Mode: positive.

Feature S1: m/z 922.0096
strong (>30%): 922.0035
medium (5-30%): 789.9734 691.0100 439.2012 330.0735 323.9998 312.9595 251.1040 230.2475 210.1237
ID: Unknown. tR 13.6 min.

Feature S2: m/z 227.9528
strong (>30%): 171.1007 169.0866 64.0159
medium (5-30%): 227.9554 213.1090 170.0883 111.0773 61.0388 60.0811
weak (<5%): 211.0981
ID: Unknown. tR 6.7 min.

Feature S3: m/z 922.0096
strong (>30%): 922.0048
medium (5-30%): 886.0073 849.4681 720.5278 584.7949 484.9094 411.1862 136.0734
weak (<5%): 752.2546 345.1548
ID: Unassigned. tR 10.0 min.

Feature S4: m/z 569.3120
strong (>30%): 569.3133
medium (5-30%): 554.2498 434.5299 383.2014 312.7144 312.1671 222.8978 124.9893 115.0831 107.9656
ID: Unassigned. tR 9.1 min.

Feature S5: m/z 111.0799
strong (>30%): 111.0789 [C7H11O+ (precursor)] 72.9364 55.0546 [C4H7+ (loss of C3H4O)]
medium (5-30%): 95.0462 93.0697 [C7H9+ (loss of H2O)] 77.0379 [C6H5+ (loss of CH6O)] 71.9285 69.0347 [C4H5O+ (loss of C3H6)] 67.0535 [C5H7+ (loss of C2H4O)] 65.0369
ID: Composition C7H11O+; not identified further. Estimated probability 0.98. tR 11.8 min.

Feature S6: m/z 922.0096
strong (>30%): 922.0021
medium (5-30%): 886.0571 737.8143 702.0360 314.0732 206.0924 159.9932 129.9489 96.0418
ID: Unknown. tR 5.9 min.

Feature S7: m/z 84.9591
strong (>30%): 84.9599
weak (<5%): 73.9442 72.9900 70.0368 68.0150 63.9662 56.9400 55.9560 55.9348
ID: No confident match or formula. tR 9.9 min.

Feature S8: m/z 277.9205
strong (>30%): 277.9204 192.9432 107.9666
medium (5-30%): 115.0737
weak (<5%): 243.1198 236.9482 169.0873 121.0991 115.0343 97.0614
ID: Unassigned. tR 13.6 min.

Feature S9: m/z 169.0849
strong (>30%): 123.0803 [C8H11O+ (loss of CH2O2)] 111.0442 [C6H7O2+ (loss of C3H6O)] 109.0657 [C7H9O+ (loss of C2H4O2)] 81.0691 [C6H9+ (loss of C3H4O3)] 55.0537 [C4H7+]
medium (5-30%): 111.0808 [C7H11O+ (loss of C2H2O2)] 107.0824 93.0702 [C7H9+ (loss of C2H4O3)] 79.0546 [C6H7+ (loss of C3H6O3)] 57.0691 [C4H9+]
ID: Composition C9H13O3+; not identified further. Estimated probability 0.99. tR 14.0 min.

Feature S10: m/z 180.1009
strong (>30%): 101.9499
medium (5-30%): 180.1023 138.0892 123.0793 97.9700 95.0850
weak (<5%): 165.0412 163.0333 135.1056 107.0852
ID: Unknown. tR 6.8 min.

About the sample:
Species named by the depositors: Homo sapiens
MS platform: 6545 Q-TOF LC/MS
Title: Metabolomics Workbench ST001610 - GNPS Control (DMSO 0.1%; v/v) and 10 uM DRB18 treated A549 lung cancer cells in vitro for 48 hours
MassIVE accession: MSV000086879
